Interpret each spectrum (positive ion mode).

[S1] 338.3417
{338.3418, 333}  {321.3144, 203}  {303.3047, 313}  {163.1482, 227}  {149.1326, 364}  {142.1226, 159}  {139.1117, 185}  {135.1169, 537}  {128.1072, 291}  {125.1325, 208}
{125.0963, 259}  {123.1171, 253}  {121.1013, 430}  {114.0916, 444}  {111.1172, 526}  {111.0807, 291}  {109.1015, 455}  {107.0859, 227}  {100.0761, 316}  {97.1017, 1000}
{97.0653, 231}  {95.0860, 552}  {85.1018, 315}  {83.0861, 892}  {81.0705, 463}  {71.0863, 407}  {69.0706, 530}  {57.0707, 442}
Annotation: Lipid FA 22:1 amide (C22H43NO, [M+H]+), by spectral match. (fatty acid amide). Eluted at 418 s.
Peak assignments: 338.3418 C22H44NO+ (precursor) | 303.3047 C22H39+ loss of H2O + NH3 | 163.1482 C12H19+ loss of C10H25NO | 149.1326 C11H17+ loss of C11H27NO | 142.1226 C8H16NO+ loss of C14H28 | 139.1117 C9H15O+ loss of C13H29N | 135.1169 C10H15+ | 128.1072 C7H14NO+ | 125.1325 C9H17+ | 125.0963 C8H13O+ | 123.1171 C9H15+ | 121.1013 C9H13+ | 114.0916 C6H12NO+ | 111.1172 C8H15+ | 111.0807 C7H11O+ | 109.1015 C8H13+ | 107.0859 C8H11+ | 100.0761 C5H10NO+ | 97.1017 C7H13+ | 97.0653 C6H9O+ | 95.0860 C7H11+ | 85.1018 C6H13+ | 83.0861 C6H11+ | 81.0705 C6H9+ | 71.0863 C5H11+ | 69.0706 C5H9+ | 57.0707 C4H9+

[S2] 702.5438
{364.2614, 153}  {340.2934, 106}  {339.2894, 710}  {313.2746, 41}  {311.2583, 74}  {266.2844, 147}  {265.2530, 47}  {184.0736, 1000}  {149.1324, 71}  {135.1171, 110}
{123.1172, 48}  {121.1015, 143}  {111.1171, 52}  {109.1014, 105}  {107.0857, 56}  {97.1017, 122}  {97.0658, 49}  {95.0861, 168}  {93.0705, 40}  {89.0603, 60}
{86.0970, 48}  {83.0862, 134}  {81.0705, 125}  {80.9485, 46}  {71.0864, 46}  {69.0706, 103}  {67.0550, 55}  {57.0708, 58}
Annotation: Ion formula C39H77NO7P+; adduct and structure open. Class: Glycerophospholipids. Eluted at 405 s.
Peak assignments: 364.2614 C18H39NO4P+ | 339.2894 C21H39O3+ | 313.2746 C19H37O3+ | 311.2583 C19H35O3+ | 266.2844 C18H36N+ | 265.2530 C18H33O+ | 184.0736 C5H15NO4P+ | 149.1324 C11H17+ | 135.1171 C10H15+ | 123.1172 C9H15+ | 121.1015 C9H13+ | 111.1171 C8H15+ | 109.1014 C8H13+ | 107.0857 C8H11+ | 97.1017 C7H13+ | 97.0658 C6H9O+ | 95.0861 C7H11+ | 86.0970 C5H12N+ | 83.0862 C6H11+ | 81.0705 C6H9+ | 71.0864 C5H11+ | 69.0706 C5H9+ | 67.0550 C5H7+ | 57.0708 C4H9+

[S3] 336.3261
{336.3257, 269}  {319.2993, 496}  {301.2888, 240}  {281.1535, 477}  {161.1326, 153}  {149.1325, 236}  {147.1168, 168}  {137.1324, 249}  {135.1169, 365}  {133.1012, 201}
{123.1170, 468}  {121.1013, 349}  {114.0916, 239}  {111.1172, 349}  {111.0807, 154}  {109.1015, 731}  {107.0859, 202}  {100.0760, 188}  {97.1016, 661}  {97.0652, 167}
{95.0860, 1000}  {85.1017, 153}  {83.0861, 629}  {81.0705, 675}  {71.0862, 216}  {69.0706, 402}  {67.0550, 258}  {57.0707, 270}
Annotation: C22H42NO+; most likely C22H41NO as [M+H]+. No structure assigned. Eluted at 407 s.
Peak assignments: 336.3257 C22H42NO+ (precursor) | 319.2993 C22H39O+ loss of NH3 | 301.2888 C22H37+ loss of H2O + NH3 | 161.1326 C12H17+ loss of C10H25NO | 149.1325 C11H17+ loss of C11H25NO | 147.1168 C11H15+ loss of C11H27NO | 137.1324 C10H17+ loss of C12H25NO | 135.1169 C10H15+ | 133.1012 C10H13+ | 123.1170 C9H15+ | 121.1013 C9H13+ | 114.0916 C6H12NO+ | 111.1172 C8H15+ | 111.0807 C7H11O+ | 109.1015 C8H13+ | 107.0859 C8H11+ | 100.0760 C5H10NO+ | 97.1016 C7H13+ | 97.0652 C6H9O+ | 95.0860 C7H11+ | 85.1017 C6H13+ | 83.0861 C6H11+ | 81.0705 C6H9+ | 71.0862 C5H11+ | 69.0706 C5H9+ | 67.0550 C5H7+ | 57.0707 C4H9+

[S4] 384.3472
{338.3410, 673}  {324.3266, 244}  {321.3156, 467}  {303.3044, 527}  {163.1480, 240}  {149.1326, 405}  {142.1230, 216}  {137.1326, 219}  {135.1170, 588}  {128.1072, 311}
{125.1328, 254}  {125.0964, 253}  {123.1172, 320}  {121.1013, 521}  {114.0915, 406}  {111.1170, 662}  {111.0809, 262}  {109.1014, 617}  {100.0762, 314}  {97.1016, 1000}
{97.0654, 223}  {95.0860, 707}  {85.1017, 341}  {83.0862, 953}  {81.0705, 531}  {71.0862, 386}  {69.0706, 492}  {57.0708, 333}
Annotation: C23H46NO3+; most likely C23H45NO3 as [M+H]+. No structure assigned. Eluted at 453 s.
Chance of each structure for C23H45NO3 [M+H]+: 23-amino-23-oxotricosanoic acid, NC(=O)CCCCCCCCCCCCCCCCCCCCCC(=O)O 14% | not listed 86%
Peak assignments: 324.3266 C21H42NO+ loss of C2H4O2 | 321.3156 C22H41O+ loss of CH5NO2 | 303.3044 C22H39+ loss of CH7NO3 | 163.1480 C12H19+ | 149.1326 C11H17+ | 142.1230 C8H16NO+ | 137.1326 C10H17+ | 135.1170 C10H15+ | 128.1072 C7H14NO+ | 125.1328 C9H17+ | 125.0964 C8H13O+ | 123.1172 C9H15+ | 121.1013 C9H13+ | 114.0915 C6H12NO+ | 111.1170 C8H15+ | 111.0809 C7H11O+ | 109.1014 C8H13+ | 100.0762 C5H10NO+ | 97.1016 C7H13+ | 97.0654 C6H9O+ | 95.0860 C7H11+ | 85.1017 C6H13+ | 83.0862 C6H11+ | 81.0705 C6H9+ | 71.0862 C5H11+ | 69.0706 C5H9+ | 57.0708 C4H9+

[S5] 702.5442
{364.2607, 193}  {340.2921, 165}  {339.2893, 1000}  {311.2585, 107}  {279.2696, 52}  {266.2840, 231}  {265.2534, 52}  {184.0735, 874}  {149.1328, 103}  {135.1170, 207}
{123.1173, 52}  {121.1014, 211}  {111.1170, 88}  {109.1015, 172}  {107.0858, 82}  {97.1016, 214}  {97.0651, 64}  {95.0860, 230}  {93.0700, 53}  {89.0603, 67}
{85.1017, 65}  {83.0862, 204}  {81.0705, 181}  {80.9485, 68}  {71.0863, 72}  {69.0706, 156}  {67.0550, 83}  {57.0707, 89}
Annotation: Ion formula C39H77NO7P+; adduct and structure open. Class: Glycerophospholipids. Eluted at 436 s.
Peak assignments: 364.2607 C18H39NO4P+ | 339.2893 C21H39O3+ | 311.2585 C19H35O3+ | 279.2696 C19H35O+ | 266.2840 C18H36N+ | 265.2534 C18H33O+ | 184.0735 C5H15NO4P+ | 149.1328 C11H17+ | 135.1170 C10H15+ | 123.1173 C9H15+ | 121.1014 C9H13+ | 111.1170 C8H15+ | 109.1015 C8H13+ | 107.0858 C8H11+ | 97.1016 C7H13+ | 97.0651 C6H9O+ | 95.0860 C7H11+ | 93.0700 C7H9+ | 85.1017 C6H13+ | 83.0862 C6H11+ | 81.0705 C6H9+ | 71.0863 C5H11+ | 69.0706 C5H9+ | 67.0550 C5H7+ | 57.0707 C4H9+

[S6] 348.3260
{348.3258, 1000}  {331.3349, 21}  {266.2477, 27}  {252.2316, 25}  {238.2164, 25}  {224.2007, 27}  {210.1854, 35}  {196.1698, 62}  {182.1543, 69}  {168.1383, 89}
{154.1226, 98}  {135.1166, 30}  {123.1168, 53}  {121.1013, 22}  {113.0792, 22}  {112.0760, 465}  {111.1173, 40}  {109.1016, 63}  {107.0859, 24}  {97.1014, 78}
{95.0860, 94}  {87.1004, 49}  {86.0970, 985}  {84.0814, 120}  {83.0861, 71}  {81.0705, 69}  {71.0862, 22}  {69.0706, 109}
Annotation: Ion formula C23H42NO+; adduct and structure open. Class: Piperidines. Eluted at 417 s.
Peak assignments: 348.3258 C23H42NO+ (precursor) | 196.1698 C12H22NO+ loss of C11H20 | 182.1543 C11H20NO+ loss of C12H22 | 168.1383 C10H18NO+ loss of C13H24 | 154.1226 C9H16NO+ loss of C14H26 | 123.1168 C9H15+ | 112.0760 C6H10NO+ | 111.1173 C8H15+ | 109.1016 C8H13+ | 97.1014 C7H13+ | 95.0860 C7H11+ | 86.0970 C5H12N+ | 84.0814 C5H10N+ | 83.0861 C6H11+ | 81.0705 C6H9+ | 69.0706 C5H9+

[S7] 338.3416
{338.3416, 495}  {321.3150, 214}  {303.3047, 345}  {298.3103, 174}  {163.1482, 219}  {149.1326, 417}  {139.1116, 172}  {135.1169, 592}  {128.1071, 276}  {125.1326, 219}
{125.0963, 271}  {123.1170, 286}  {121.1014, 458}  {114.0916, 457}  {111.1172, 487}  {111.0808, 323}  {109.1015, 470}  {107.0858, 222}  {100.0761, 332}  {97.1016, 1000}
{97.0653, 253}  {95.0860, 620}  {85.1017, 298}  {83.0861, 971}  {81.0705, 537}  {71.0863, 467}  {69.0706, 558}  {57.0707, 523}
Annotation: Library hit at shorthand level: FA 22:1 amide | C22H43NO | [M+H]+. (fatty acid amide). Eluted at 407 s.
Peak assignments: 338.3416 C22H44NO+ (precursor) | 321.3150 C22H41O+ loss of NH3 | 303.3047 C22H39+ loss of H2O + NH3 | 163.1482 C12H19+ loss of C10H25NO | 149.1326 C11H17+ loss of C11H27NO | 139.1116 C9H15O+ loss of C13H29N | 135.1169 C10H15+ | 128.1071 C7H14NO+ | 125.1326 C9H17+ | 125.0963 C8H13O+ | 123.1170 C9H15+ | 121.1014 C9H13+ | 114.0916 C6H12NO+ | 111.1172 C8H15+ | 111.0808 C7H11O+ | 109.1015 C8H13+ | 107.0858 C8H11+ | 100.0761 C5H10NO+ | 97.1016 C7H13+ | 97.0653 C6H9O+ | 95.0860 C7H11+ | 85.1017 C6H13+ | 83.0861 C6H11+ | 81.0705 C6H9+ | 71.0863 C5H11+ | 69.0706 C5H9+ | 57.0707 C4H9+

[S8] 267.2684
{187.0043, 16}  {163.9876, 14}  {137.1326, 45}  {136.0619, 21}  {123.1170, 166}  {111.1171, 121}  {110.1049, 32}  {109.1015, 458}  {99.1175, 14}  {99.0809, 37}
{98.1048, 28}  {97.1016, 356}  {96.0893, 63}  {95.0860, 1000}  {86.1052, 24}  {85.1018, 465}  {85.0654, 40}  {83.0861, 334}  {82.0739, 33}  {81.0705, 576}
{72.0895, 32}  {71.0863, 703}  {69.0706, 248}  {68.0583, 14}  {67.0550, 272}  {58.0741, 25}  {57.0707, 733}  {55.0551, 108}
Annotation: Ion formula C18H35O+; adduct and structure open. Class: Fatty Acyls. Eluted at 409 s.
Peak assignments: 137.1326 C10H17+ loss of C8H18O | 123.1170 C9H15+ loss of C9H20O | 111.1171 C8H15+ loss of C10H20O | 109.1015 C8H13+ loss of C10H22O | 97.1016 C7H13+ loss of C11H22O | 95.0860 C7H11+ loss of C11H24O | 85.1018 C6H13+ loss of C12H22O | 83.0861 C6H11+ loss of C12H24O | 81.0705 C6H9+ loss of C12H26O | 71.0863 C5H11+ loss of C13H24O | 69.0706 C5H9+ loss of C13H26O | 67.0550 C5H7+ | 57.0707 C4H9+ | 55.0551 C4H7+

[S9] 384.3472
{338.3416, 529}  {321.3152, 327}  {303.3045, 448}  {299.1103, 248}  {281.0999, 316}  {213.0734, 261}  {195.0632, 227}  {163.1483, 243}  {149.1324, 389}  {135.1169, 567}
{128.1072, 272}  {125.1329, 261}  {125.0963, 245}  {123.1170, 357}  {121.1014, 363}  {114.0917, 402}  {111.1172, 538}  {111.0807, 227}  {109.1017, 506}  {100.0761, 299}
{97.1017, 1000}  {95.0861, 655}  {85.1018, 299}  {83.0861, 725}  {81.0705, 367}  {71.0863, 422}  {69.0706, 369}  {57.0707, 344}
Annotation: C23H46NO3+; most likely C23H45NO3 as [M+H]+. No structure assigned. Eluted at 409 s.
Peak assignments: 338.3416 C22H44NO+ loss of CH2O2 | 321.3152 C22H41O+ loss of CH5NO2 | 303.3045 C22H39+ loss of CH7NO3 | 163.1483 C12H19+ | 149.1324 C11H17+ | 135.1169 C10H15+ | 128.1072 C7H14NO+ | 125.1329 C9H17+ | 125.0963 C8H13O+ | 123.1170 C9H15+ | 121.1014 C9H13+ | 114.0917 C6H12NO+ | 111.1172 C8H15+ | 111.0807 C7H11O+ | 109.1017 C8H13+ | 100.0761 C5H10NO+ | 97.1017 C7H13+ | 95.0861 C7H11+ | 85.1018 C6H13+ | 83.0861 C6H11+ | 81.0705 C6H9+ | 71.0863 C5H11+ | 69.0706 C5H9+ | 57.0707 C4H9+

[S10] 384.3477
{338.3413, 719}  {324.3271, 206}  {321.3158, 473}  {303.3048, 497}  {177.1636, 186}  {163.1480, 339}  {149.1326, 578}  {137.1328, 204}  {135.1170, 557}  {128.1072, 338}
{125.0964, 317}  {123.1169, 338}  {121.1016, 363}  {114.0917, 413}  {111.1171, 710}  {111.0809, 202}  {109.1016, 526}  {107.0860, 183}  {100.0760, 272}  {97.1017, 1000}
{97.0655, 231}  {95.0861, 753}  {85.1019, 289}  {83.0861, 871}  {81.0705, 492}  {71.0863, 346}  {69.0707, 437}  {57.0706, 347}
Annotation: C23H46NO3+; most likely C23H45NO3 as [M+H]+. No structure assigned. Eluted at 431 s.
Chance of each structure for C23H45NO3 [M+H]+: 23-amino-23-oxotricosanoic acid, NC(=O)CCCCCCCCCCCCCCCCCCCCCC(=O)O 14% | not listed 86%
Peak assignments: 338.3413 C22H44NO+ loss of CH2O2 | 324.3271 C21H42NO+ loss of C2H4O2 | 321.3158 C22H41O+ loss of CH5NO2 | 303.3048 C22H39+ loss of CH7NO3 | 177.1636 C13H21+ | 163.1480 C12H19+ | 149.1326 C11H17+ | 137.1328 C10H17+ | 135.1170 C10H15+ | 128.1072 C7H14NO+ | 125.0964 C8H13O+ | 123.1169 C9H15+ | 121.1016 C9H13+ | 114.0917 C6H12NO+ | 111.1171 C8H15+ | 111.0809 C7H11O+ | 109.1016 C8H13+ | 107.0860 C8H11+ | 100.0760 C5H10NO+ | 97.1017 C7H13+ | 97.0655 C6H9O+ | 95.0861 C7H11+ | 85.1019 C6H13+ | 83.0861 C6H11+ | 81.0705 C6H9+ | 71.0863 C5H11+ | 69.0707 C5H9+ | 57.0706 C4H9+

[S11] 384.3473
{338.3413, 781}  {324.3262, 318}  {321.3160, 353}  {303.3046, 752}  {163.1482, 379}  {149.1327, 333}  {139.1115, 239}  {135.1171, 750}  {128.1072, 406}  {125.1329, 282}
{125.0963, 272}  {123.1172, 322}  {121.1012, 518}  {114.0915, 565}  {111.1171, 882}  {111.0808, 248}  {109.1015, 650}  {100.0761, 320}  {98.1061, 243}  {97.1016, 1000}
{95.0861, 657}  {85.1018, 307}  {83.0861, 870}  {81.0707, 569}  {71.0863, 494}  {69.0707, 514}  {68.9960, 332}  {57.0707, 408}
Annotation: C23H46NO3+; most likely C23H45NO3 as [M+H]+. No structure assigned. Eluted at 420 s.
Peak assignments: 338.3413 C22H44NO+ loss of CH2O2 | 324.3262 C21H42NO+ loss of C2H4O2 | 321.3160 C22H41O+ loss of CH5NO2 | 303.3046 C22H39+ loss of CH7NO3 | 163.1482 C12H19+ | 149.1327 C11H17+ | 139.1115 C9H15O+ | 135.1171 C10H15+ | 128.1072 C7H14NO+ | 125.1329 C9H17+ | 125.0963 C8H13O+ | 123.1172 C9H15+ | 121.1012 C9H13+ | 114.0915 C6H12NO+ | 111.1171 C8H15+ | 111.0808 C7H11O+ | 109.1015 C8H13+ | 100.0761 C5H10NO+ | 97.1016 C7H13+ | 95.0861 C7H11+ | 85.1018 C6H13+ | 83.0861 C6H11+ | 81.0707 C6H9+ | 71.0863 C5H11+ | 69.0707 C5H9+ | 57.0707 C4H9+

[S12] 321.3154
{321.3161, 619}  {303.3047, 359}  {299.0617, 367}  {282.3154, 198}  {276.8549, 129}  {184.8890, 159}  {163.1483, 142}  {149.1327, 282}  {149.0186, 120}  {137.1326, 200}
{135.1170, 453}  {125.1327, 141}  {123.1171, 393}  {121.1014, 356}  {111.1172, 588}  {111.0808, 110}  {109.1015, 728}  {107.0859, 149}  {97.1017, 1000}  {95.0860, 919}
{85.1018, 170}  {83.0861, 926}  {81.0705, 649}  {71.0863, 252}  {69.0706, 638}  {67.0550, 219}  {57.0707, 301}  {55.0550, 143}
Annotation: Ion formula C22H41O+; adduct and structure open. Eluted at 421 s.
Peak assignments: 321.3161 C22H41O+ (precursor) | 303.3047 C22H39+ loss of H2O | 163.1483 C12H19+ loss of C10H22O | 149.1327 C11H17+ loss of C11H24O | 137.1326 C10H17+ loss of C12H24O | 135.1170 C10H15+ loss of C12H26O | 125.1327 C9H17+ loss of C13H24O | 123.1171 C9H15+ loss of C13H26O | 121.1014 C9H13+ | 111.1172 C8H15+ | 111.0808 C7H11O+ | 109.1015 C8H13+ | 107.0859 C8H11+ | 97.1017 C7H13+ | 95.0860 C7H11+ | 85.1018 C6H13+ | 83.0861 C6H11+ | 81.0705 C6H9+ | 71.0863 C5H11+ | 69.0706 C5H9+ | 67.0550 C5H7+ | 57.0707 C4H9+ | 55.0550 C4H7+

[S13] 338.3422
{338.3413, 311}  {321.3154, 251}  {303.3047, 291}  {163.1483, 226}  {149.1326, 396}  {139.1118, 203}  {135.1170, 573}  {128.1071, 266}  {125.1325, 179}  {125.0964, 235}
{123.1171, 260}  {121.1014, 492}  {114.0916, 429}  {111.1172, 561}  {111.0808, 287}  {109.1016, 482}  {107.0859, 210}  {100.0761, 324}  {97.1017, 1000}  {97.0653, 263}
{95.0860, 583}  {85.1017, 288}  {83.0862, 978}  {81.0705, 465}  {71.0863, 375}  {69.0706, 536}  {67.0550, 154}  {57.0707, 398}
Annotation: [M+H]+ of FA 22:1 amide, C22H43NO; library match, given at the level the spectrum supports. Compound class: fatty acid amide. Eluted at 435 s.
Peak assignments: 338.3413 C22H44NO+ (precursor) | 321.3154 C22H41O+ loss of NH3 | 303.3047 C22H39+ loss of H2O + NH3 | 163.1483 C12H19+ loss of C10H25NO | 149.1326 C11H17+ loss of C11H27NO | 139.1118 C9H15O+ loss of C13H29N | 135.1170 C10H15+ | 128.1071 C7H14NO+ | 125.1325 C9H17+ | 125.0964 C8H13O+ | 123.1171 C9H15+ | 121.1014 C9H13+ | 114.0916 C6H12NO+ | 111.1172 C8H15+ | 111.0808 C7H11O+ | 109.1016 C8H13+ | 107.0859 C8H11+ | 100.0761 C5H10NO+ | 97.1017 C7H13+ | 97.0653 C6H9O+ | 95.0860 C7H11+ | 85.1017 C6H13+ | 83.0862 C6H11+ | 81.0705 C6H9+ | 71.0863 C5H11+ | 69.0706 C5H9+ | 67.0550 C5H7+ | 57.0707 C4H9+

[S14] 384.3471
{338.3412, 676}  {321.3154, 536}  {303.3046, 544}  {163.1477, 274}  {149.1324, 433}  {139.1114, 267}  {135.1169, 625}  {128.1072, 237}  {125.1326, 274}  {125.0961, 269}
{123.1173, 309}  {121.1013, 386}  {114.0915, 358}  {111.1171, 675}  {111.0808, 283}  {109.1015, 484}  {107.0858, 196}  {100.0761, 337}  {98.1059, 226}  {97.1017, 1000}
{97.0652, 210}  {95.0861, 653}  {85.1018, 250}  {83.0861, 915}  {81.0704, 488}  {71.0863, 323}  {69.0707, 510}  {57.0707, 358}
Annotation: C23H46NO3+; most likely C23H45NO3 as [M+H]+. No structure assigned. Eluted at 464 s.
Chance of each structure for C23H45NO3 [M+H]+: 23-amino-23-oxotricosanoic acid, NC(=O)CCCCCCCCCCCCCCCCCCCCCC(=O)O 14% | not listed 86%
Peak assignments: 321.3154 C22H41O+ loss of CH5NO2 | 303.3046 C22H39+ loss of CH7NO3 | 163.1477 C12H19+ | 149.1324 C11H17+ | 139.1114 C9H15O+ | 135.1169 C10H15+ | 128.1072 C7H14NO+ | 125.1326 C9H17+ | 125.0961 C8H13O+ | 123.1173 C9H15+ | 121.1013 C9H13+ | 114.0915 C6H12NO+ | 111.1171 C8H15+ | 111.0808 C7H11O+ | 109.1015 C8H13+ | 107.0858 C8H11+ | 100.0761 C5H10NO+ | 97.1017 C7H13+ | 97.0652 C6H9O+ | 95.0861 C7H11+ | 85.1018 C6H13+ | 83.0861 C6H11+ | 81.0704 C6H9+ | 71.0863 C5H11+ | 69.0707 C5H9+ | 57.0707 C4H9+

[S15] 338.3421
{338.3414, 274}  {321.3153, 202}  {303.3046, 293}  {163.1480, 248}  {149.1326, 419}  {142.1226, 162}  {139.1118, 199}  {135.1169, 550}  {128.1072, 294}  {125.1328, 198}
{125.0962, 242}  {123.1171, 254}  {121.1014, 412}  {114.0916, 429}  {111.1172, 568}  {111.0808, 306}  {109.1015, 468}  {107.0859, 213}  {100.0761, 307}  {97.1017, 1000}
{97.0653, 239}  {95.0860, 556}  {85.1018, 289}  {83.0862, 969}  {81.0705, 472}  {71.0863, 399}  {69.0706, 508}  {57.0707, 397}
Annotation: Ion formula C22H44NO+; adduct and structure open. Class: Fatty Acyls. Eluted at 447 s.
Peak assignments: 338.3414 C22H44NO+ (precursor) | 321.3153 C22H41O+ loss of NH3 | 303.3046 C22H39+ loss of H2O + NH3 | 163.1480 C12H19+ loss of C10H25NO | 149.1326 C11H17+ loss of C11H27NO | 142.1226 C8H16NO+ loss of C14H28 | 139.1118 C9H15O+ loss of C13H29N | 135.1169 C10H15+ | 128.1072 C7H14NO+ | 125.1328 C9H17+ | 125.0962 C8H13O+ | 123.1171 C9H15+ | 121.1014 C9H13+ | 114.0916 C6H12NO+ | 111.1172 C8H15+ | 111.0808 C7H11O+ | 109.1015 C8H13+ | 107.0859 C8H11+ | 100.0761 C5H10NO+ | 97.1017 C7H13+ | 97.0653 C6H9O+ | 95.0860 C7H11+ | 85.1018 C6H13+ | 83.0862 C6H11+ | 81.0705 C6H9+ | 71.0863 C5H11+ | 69.0706 C5H9+ | 57.0707 C4H9+

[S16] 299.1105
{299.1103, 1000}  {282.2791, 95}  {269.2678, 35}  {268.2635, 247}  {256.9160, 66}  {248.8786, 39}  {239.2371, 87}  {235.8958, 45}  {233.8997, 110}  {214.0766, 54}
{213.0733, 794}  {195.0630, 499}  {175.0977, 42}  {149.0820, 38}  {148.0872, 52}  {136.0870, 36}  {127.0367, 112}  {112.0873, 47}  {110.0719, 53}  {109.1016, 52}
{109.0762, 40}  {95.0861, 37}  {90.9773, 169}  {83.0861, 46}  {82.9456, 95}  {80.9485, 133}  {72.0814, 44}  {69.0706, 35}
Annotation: C12H20NaO7+; most likely C12H20O7 as [M+Na]+. No structure assigned. Eluted at 441 s.
Peak assignments: 299.1103 C12H20NaO7+ (precursor) | 213.0733 C8H14NaO5+ loss of C4H6O2 | 195.0630 C8H12NaO4+ loss of C4H8O3 | 175.0977 C8H15O4+ loss of C4H5NaO3 | 149.0820 C6H13O4+ loss of C6H7NaO3 | 127.0367 C4H8NaO3+ loss of C8H12O4 | 109.1016 C8H13+ loss of C4H7NaO7 | 95.0861 C7H11+ | 83.0861 C6H11+ | 69.0706 C5H9+

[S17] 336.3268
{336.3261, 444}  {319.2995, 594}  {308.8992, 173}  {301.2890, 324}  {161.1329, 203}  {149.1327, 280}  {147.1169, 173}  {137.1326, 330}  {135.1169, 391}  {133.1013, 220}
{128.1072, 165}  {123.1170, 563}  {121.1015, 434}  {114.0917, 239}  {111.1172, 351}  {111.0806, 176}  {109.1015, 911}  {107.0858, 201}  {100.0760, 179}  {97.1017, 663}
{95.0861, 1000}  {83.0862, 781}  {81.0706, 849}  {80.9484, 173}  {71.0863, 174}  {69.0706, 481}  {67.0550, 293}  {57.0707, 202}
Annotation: C22H42NO+; most likely C22H41NO as [M+H]+. No structure assigned. Eluted at 443 s.
Peak assignments: 336.3261 C22H42NO+ (precursor) | 319.2995 C22H39O+ loss of NH3 | 301.2890 C22H37+ loss of H2O + NH3 | 161.1329 C12H17+ loss of C10H25NO | 149.1327 C11H17+ loss of C11H25NO | 147.1169 C11H15+ loss of C11H27NO | 137.1326 C10H17+ loss of C12H25NO | 135.1169 C10H15+ | 133.1013 C10H13+ | 128.1072 C7H14NO+ | 123.1170 C9H15+ | 121.1015 C9H13+ | 114.0917 C6H12NO+ | 111.1172 C8H15+ | 111.0806 C7H11O+ | 109.1015 C8H13+ | 107.0858 C8H11+ | 100.0760 C5H10NO+ | 97.1017 C7H13+ | 95.0861 C7H11+ | 83.0862 C6H11+ | 81.0706 C6H9+ | 71.0863 C5H11+ | 69.0706 C5H9+ | 67.0550 C5H7+ | 57.0707 C4H9+

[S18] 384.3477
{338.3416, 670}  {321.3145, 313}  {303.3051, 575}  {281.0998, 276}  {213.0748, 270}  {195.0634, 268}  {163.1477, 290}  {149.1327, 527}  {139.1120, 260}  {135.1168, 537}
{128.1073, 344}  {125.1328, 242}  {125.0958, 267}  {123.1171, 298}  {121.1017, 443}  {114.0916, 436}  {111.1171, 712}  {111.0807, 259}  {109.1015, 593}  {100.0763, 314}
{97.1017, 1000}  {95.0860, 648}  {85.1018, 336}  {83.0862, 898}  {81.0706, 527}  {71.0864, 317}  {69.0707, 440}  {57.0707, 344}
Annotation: C23H46NO3+; most likely C23H45NO3 as [M+H]+. No structure assigned. Eluted at 441 s.
Peak assignments: 338.3416 C22H44NO+ loss of CH2O2 | 303.3051 C22H39+ loss of CH7NO3 | 163.1477 C12H19+ | 149.1327 C11H17+ | 139.1120 C9H15O+ | 135.1168 C10H15+ | 128.1073 C7H14NO+ | 125.1328 C9H17+ | 125.0958 C8H13O+ | 123.1171 C9H15+ | 121.1017 C9H13+ | 114.0916 C6H12NO+ | 111.1171 C8H15+ | 111.0807 C7H11O+ | 109.1015 C8H13+ | 100.0763 C5H10NO+ | 97.1017 C7H13+ | 95.0860 C7H11+ | 85.1018 C6H13+ | 83.0862 C6H11+ | 81.0706 C6H9+ | 71.0864 C5H11+ | 69.0707 C5H9+ | 57.0707 C4H9+

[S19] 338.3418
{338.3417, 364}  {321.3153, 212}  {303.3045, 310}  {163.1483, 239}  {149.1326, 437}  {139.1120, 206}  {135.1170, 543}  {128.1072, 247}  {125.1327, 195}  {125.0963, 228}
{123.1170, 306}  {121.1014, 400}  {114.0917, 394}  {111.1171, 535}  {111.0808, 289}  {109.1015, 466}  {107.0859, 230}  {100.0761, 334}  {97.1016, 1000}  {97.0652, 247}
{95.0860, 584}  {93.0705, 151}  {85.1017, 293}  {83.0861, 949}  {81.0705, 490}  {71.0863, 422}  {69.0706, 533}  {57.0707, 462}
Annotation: Lipid FA 22:1 amide (C22H43NO, [M+H]+), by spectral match. (fatty acid amide). Eluted at 457 s.
Peak assignments: 338.3417 C22H44NO+ (precursor) | 321.3153 C22H41O+ loss of NH3 | 303.3045 C22H39+ loss of H2O + NH3 | 163.1483 C12H19+ loss of C10H25NO | 149.1326 C11H17+ loss of C11H27NO | 139.1120 C9H15O+ loss of C13H29N | 135.1170 C10H15+ | 128.1072 C7H14NO+ | 125.1327 C9H17+ | 125.0963 C8H13O+ | 123.1170 C9H15+ | 121.1014 C9H13+ | 114.0917 C6H12NO+ | 111.1171 C8H15+ | 111.0808 C7H11O+ | 109.1015 C8H13+ | 107.0859 C8H11+ | 100.0761 C5H10NO+ | 97.1016 C7H13+ | 97.0652 C6H9O+ | 95.0860 C7H11+ | 93.0705 C7H9+ | 85.1017 C6H13+ | 83.0861 C6H11+ | 81.0705 C6H9+ | 71.0863 C5H11+ | 69.0706 C5H9+ | 57.0707 C4H9+

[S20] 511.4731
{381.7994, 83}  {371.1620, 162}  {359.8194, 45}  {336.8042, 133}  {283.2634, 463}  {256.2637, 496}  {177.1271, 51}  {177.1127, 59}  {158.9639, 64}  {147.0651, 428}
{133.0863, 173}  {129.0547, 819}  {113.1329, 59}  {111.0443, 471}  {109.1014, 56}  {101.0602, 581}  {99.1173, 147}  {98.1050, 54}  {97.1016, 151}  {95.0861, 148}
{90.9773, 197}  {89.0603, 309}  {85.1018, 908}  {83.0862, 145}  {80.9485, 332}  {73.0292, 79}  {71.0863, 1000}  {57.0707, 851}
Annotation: Ion formula C32H63O4+; adduct and structure open. Class: Fatty Acyls. Eluted at 442 s.
Peak assignments: 283.2634 C18H35O2+ | 177.1271 C12H17O+ | 147.0651 C6H11O4+ | 129.0547 C6H9O3+ | 113.1329 C8H17+ | 111.0443 C6H7O2+ | 109.1014 C8H13+ | 101.0602 C5H9O2+ | 99.1173 C7H15+ | 97.1016 C7H13+ | 95.0861 C7H11+ | 85.1018 C6H13+ | 83.0862 C6H11+ | 73.0292 C3H5O2+ | 71.0863 C5H11+ | 57.0707 C4H9+

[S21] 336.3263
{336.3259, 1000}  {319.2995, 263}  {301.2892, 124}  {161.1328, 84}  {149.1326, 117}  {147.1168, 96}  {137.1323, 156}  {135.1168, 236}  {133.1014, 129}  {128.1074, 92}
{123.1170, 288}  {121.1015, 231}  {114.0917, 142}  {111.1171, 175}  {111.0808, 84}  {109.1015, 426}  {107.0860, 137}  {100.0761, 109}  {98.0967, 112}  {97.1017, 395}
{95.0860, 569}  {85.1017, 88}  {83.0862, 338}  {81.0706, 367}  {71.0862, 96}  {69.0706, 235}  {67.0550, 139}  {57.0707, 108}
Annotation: C22H42NO+; most likely C22H41NO as [M+H]+. No structure assigned. Eluted at 456 s.
Peak assignments: 336.3259 C22H42NO+ (precursor) | 319.2995 C22H39O+ loss of NH3 | 301.2892 C22H37+ loss of H2O + NH3 | 161.1328 C12H17+ loss of C10H25NO | 149.1326 C11H17+ loss of C11H25NO | 147.1168 C11H15+ loss of C11H27NO | 137.1323 C10H17+ loss of C12H25NO | 135.1168 C10H15+ | 133.1014 C10H13+ | 128.1074 C7H14NO+ | 123.1170 C9H15+ | 121.1015 C9H13+ | 114.0917 C6H12NO+ | 111.1171 C8H15+ | 111.0808 C7H11O+ | 109.1015 C8H13+ | 107.0860 C8H11+ | 100.0761 C5H10NO+ | 98.0967 C6H12N+ | 97.1017 C7H13+ | 95.0860 C7H11+ | 85.1017 C6H13+ | 83.0862 C6H11+ | 81.0706 C6H9+ | 71.0862 C5H11+ | 69.0706 C5H9+ | 67.0550 C5H7+ | 57.0707 C4H9+

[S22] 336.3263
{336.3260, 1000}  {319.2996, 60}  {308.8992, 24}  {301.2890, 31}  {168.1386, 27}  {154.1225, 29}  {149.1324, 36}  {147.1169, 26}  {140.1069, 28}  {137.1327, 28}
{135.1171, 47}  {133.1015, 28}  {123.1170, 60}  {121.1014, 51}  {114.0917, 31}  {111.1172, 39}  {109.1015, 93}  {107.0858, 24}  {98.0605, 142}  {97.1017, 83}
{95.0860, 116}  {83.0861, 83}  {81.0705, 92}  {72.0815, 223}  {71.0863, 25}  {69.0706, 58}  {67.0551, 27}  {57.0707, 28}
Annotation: C22H42NO+; most likely C22H41NO as [M+H]+. No structure assigned. Eluted at 418 s.
Peak assignments: 336.3260 C22H42NO+ (precursor) | 319.2996 C22H39O+ loss of NH3 | 301.2890 C22H37+ loss of H2O + NH3 | 168.1386 C10H18NO+ loss of C12H24 | 154.1225 C9H16NO+ loss of C13H26 | 149.1324 C11H17+ loss of C11H25NO | 147.1169 C11H15+ loss of C11H27NO | 140.1069 C8H14NO+ loss of C14H28 | 137.1327 C10H17+ loss of C12H25NO | 135.1171 C10H15+ | 133.1015 C10H13+ | 123.1170 C9H15+ | 121.1014 C9H13+ | 114.0917 C6H12NO+ | 111.1172 C8H15+ | 109.1015 C8H13+ | 107.0858 C8H11+ | 98.0605 C5H8NO+ | 97.1017 C7H13+ | 95.0860 C7H11+ | 83.0861 C6H11+ | 81.0705 C6H9+ | 72.0815 C4H10N+ | 71.0863 C5H11+ | 69.0706 C5H9+ | 67.0551 C5H7+ | 57.0707 C4H9+

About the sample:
Sample origin: Mus musculus
Acquired on: Q Exactive Plus
Strain: Neuro-2a
Material: cells
Treatment: untreated control
Dose: 0
Dataset: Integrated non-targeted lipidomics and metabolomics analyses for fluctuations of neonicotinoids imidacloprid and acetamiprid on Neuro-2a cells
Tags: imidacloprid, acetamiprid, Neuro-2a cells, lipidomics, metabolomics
